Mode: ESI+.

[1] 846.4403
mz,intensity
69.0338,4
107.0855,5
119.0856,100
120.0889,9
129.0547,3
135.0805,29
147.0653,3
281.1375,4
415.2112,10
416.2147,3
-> No confident match or formula. Observed at 295 s.

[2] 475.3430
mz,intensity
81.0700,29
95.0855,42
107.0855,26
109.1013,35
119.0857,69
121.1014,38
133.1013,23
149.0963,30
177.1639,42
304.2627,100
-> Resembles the [M+H]+ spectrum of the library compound (CC(C(O)C=CC(C)(C)O)C1CCC2(C)C3C(=O)C=C4C(CCC(O)C4(C)C)C3(C)CCC12C, m/z 473.3625); the precursor differs by +O -CH2. That gives C29H46O5 ([M+H]+). The formula is firmer than the structure. Observed at 297 s.
Peak assignments: 81.0700 = C6H9+; 95.0855 = C7H11+; 107.0855 = C8H11+; 109.1013 = C8H13+; 119.0857 = C9H11+; 133.1013 = C10H13+; 149.0963 = C10H13O+

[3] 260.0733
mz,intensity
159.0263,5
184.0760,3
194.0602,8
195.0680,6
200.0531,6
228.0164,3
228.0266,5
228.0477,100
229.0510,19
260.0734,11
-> C14H14NO2S+; most likely C14H13NO2S as [M+H]+. No structure assigned. Observed at 299 s.
Peak assignments: 159.0263 = C10H7S+; 194.0602 = C13H8NO+ (CH6OS lost); 200.0531 = C12H10NS+ (C2H4O2 lost); 228.0477 = C13H10NOS+ (CH4O lost); 260.0734 = C14H14NO2S+ precursor

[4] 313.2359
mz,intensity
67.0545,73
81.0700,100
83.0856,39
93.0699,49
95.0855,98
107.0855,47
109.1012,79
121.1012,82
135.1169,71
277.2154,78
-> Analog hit: FA 18:2;O | [M+H]+ | delta +15.9949 | +O. Likely C18H32O4, observed as [M+H]+. Probably an extra oxygen (hydroxylated or oxidized form); the site is not known. The scaffold is a hypothesis. Observed at 300 s.
Peak assignments: 67.0545 = C5H7+; 81.0700 = C6H9+; 83.0856 = C6H11+; 93.0699 = C7H9+; 95.0855 = C7H11+; 107.0855 = C8H11+; 109.1012 = C8H13+; 135.1169 = C10H15+; 277.2154 = C18H29O2+ (2 H2O lost)

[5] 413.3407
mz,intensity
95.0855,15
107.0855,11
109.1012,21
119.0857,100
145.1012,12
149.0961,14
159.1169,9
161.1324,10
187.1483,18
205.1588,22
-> Best ion formula, uncertain: C28H45O2+. Observed at 303 s.
Ranked candidates for C28H44O2 [M+H]+: 25-hydroxyvitamin D2, C=C1CCC(O)CC1=CC=C1CCCC2(C)C1CCC2C(C)C=CC(C)C(C)(C)O (14%); other (86%)
Peak assignments: 95.0855 = C7H11+; 107.0855 = C8H11+; 109.1012 = C8H13+; 119.0857 = C9H11+; 145.1012 = C11H13+; 149.0961 = C10H13O+; 159.1169 = C12H15+; 161.1324 = C12H17+; 187.1483 = C14H19+; 205.1588 = C14H21O+

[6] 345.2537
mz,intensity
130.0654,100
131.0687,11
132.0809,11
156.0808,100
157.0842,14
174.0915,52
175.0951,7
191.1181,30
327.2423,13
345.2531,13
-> C21H33N2O2+; most likely C21H32N2O2 as [M+H]+. No structure assigned. Observed at 305 s.
Ranked candidates for C21H32N2O2 [M+H]+: CCCCCCCCCC(=O)NC(CO)Cc1c[nH]c2ccccc12 (in silico) (21%); other (79%)
Peak assignments: 130.0654 = C9H8N+; 132.0809 = C9H10N+; 156.0808 = C11H10N+; 174.0915 = C11H12NO+; 191.1181 = C11H15N2O+; 327.2423 = C21H31N2O+ (H2O lost); 345.2531 = C21H33N2O2+ precursor

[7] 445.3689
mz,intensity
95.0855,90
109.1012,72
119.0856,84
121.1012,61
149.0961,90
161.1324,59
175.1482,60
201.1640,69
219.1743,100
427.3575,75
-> Level 3: related to the [M+H]+ ion of Allobetulin, CC1(C)CCC23CCC4(C)C(CCC5C6(C)CCC(O)C(C)(C)C6CCC54C)C2C1OC3, with +O -CH2 (+1.9793 Da). Ion C29H49O3+, neutral C29H48O3. The scaffold is a hypothesis. Observed at 305 s.
Peak assignments: 95.0855 = C7H11+; 109.1012 = C8H13+; 119.0856 = C9H11+; 149.0961 = C10H13O+; 161.1324 = C12H17+; 175.1482 = C13H19+; 201.1640 = C15H21+; 219.1743 = C15H23O+; 427.3575 = C29H47O2+ (H2O lost)

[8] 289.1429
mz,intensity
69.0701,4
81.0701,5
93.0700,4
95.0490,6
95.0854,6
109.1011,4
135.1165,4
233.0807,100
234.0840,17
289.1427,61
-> C17H21O4+; most likely C17H20O4 as [M+H]+. No structure assigned. Observed at 314 s.
Peak assignments: 69.0701 = C5H9+; 81.0701 = C6H9+; 93.0700 = C7H9+; 95.0490 = C6H7O+; 95.0854 = C7H11+; 233.0807 = C13H13O4+ (C4H8 lost); 289.1427 = C17H21O4+ precursor

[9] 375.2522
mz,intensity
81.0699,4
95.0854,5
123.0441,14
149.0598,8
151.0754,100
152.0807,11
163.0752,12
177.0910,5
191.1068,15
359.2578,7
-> Best ion formula, uncertain: C23H35O4+. Observed at 320 s.
Peak assignments: 81.0699 = C6H9+; 95.0854 = C7H11+; 123.0441 = C7H7O2+; 149.0598 = C9H9O2+; 151.0754 = C9H11O2+; 163.0752 = C10H11O2+; 177.0910 = C11H13O2+; 191.1068 = C12H15O2+

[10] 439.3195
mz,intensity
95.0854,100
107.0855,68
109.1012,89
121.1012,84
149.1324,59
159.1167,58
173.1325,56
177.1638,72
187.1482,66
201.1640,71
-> Ion formula C29H43O3+; adduct and structure open. Observed at 322 s.
Peak assignments: 95.0854 = C7H11+; 107.0855 = C8H11+; 109.1012 = C8H13+; 149.1324 = C11H17+; 159.1167 = C12H15+; 173.1325 = C13H17+; 177.1638 = C13H21+; 187.1482 = C14H19+; 201.1640 = C15H21+

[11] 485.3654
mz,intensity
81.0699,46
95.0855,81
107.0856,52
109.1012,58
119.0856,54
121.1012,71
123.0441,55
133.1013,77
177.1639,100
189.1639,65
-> Ion formula C31H49O4+; adduct and structure open. Observed at 322 s.
Peak assignments: 81.0699 = C6H9+; 95.0855 = C7H11+; 107.0856 = C8H11+; 109.1012 = C8H13+; 119.0856 = C9H11+; 123.0441 = C7H7O2+; 133.1013 = C10H13+; 177.1639 = C13H21+; 189.1639 = C14H21+

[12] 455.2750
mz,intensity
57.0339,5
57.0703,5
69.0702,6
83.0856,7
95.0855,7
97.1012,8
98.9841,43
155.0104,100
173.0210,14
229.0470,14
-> C21H44O8P+; most likely C21H43O8P as [M+H]+. No structure assigned. Observed at 323 s.
Peak assignments: 57.0339 = C3H5O+; 57.0703 = C4H9+; 69.0702 = C5H9+; 83.0856 = C6H11+; 95.0855 = C7H11+; 97.1012 = C7H13+; 98.9841 = H4O4P+; 155.0104 = C3H8O5P+; 173.0210 = C3H10O6P+; 229.0470 = C6H14O7P+

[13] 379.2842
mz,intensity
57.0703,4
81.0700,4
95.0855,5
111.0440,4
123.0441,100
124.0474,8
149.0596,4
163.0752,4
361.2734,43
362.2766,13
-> Ion formula C23H39O4+; adduct and structure open. Observed at 326 s.
Peak assignments: 57.0703 = C4H9+; 81.0700 = C6H9+; 95.0855 = C7H11+; 123.0441 = C7H7O2+; 361.2734 = C23H37O3+ (H2O lost)

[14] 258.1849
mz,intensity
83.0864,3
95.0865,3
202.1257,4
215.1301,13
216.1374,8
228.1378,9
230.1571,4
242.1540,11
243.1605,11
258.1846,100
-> Ion formula C17H24NO+; adduct and structure open. Observed at 328 s.
Peak assignments: 83.0864 = C6H11+; 95.0865 = C7H11+; 216.1374 = C14H18NO+ (C3H6 lost); 228.1378 = C15H18NO+ (C2H6 lost); 242.1540 = C16H20NO+ (CH4 lost); 258.1846 = C17H24NO+ precursor

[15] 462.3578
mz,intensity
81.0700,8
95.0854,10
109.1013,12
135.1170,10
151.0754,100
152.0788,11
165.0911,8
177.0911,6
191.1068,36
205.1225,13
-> C28H48NO4+; most likely C28H44O4 as [M+NH4]+. No structure assigned. Observed at 328 s.
Peak assignments: 81.0700 = C6H9+; 95.0854 = C7H11+; 109.1013 = C8H13+; 135.1170 = C10H15+; 151.0754 = C9H11O2+; 165.0911 = C10H13O2+; 177.0911 = C11H13O2+; 191.1068 = C12H15O2+; 205.1225 = C13H17O2+

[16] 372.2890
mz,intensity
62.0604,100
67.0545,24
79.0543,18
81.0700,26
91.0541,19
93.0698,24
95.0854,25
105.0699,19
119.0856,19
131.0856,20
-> Fragments are those of a N-acylethanolamine. Mass fits NAE 22:6, C24H37NO2, as [M+H]+. Observed at 328 s.
Peak assignments: 62.0604 = C2H8NO+; 67.0545 = C5H7+; 79.0543 = C6H7+; 81.0700 = C6H9+; 91.0541 = C7H7+; 93.0698 = C7H9+; 95.0854 = C7H11+; 105.0699 = C8H9+; 119.0856 = C9H11+; 131.0856 = C10H11+

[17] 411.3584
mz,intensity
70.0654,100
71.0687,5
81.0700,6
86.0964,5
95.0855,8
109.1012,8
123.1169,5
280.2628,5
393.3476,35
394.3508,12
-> C24H47N2O3+ fits the precursor and fragments; [M+H]+ of C24H46N2O3. Structure not assigned. Observed at 335 s.
Peak assignments: 70.0654 = C4H8N+; 81.0700 = C6H9+; 86.0964 = C5H12N+; 95.0855 = C7H11+; 109.1012 = C8H13+; 123.1169 = C9H15+; 280.2628 = C18H34NO+; 393.3476 = C24H45N2O2+ (H2O lost)

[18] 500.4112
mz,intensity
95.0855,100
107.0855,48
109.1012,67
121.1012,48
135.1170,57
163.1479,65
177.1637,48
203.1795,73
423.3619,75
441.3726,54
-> Best ion formula, uncertain: C32H54NO3+. Observed at 335 s.
Peak assignments: 95.0855 = C7H11+; 107.0855 = C8H11+; 109.1012 = C8H13+; 135.1170 = C10H15+; 163.1479 = C12H19+; 177.1637 = C13H21+; 203.1795 = C15H23+; 423.3619 = C30H47O+ (C2H7NO2 lost); 441.3726 = C30H49O2+ (C2H5NO lost)

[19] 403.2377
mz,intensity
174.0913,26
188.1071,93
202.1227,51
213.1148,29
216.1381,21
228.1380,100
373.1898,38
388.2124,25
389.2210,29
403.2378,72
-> No confident match or formula. Observed at 337 s.

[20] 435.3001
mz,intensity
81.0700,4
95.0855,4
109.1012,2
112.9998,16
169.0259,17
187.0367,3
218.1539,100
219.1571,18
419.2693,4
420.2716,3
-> Unassigned. Observed at 343 s.

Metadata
Source: Mus musculus
Instrument: Q-Exactive
Preparation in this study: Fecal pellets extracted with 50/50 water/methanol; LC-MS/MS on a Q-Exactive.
Time: collection 1
Extract: 50/50 water/methanol
Cage: 10
Genotype: LDLR knockout
Latitude and longitude as deposited: 32.84 N, 117.26 W
Dose: 4 weeks
Treatment: intermittent hypoxia (IHH)
Material: feces
Setting: In chamber
Medium: high-fat diet
Data set: Mouse Fecal Metabolites
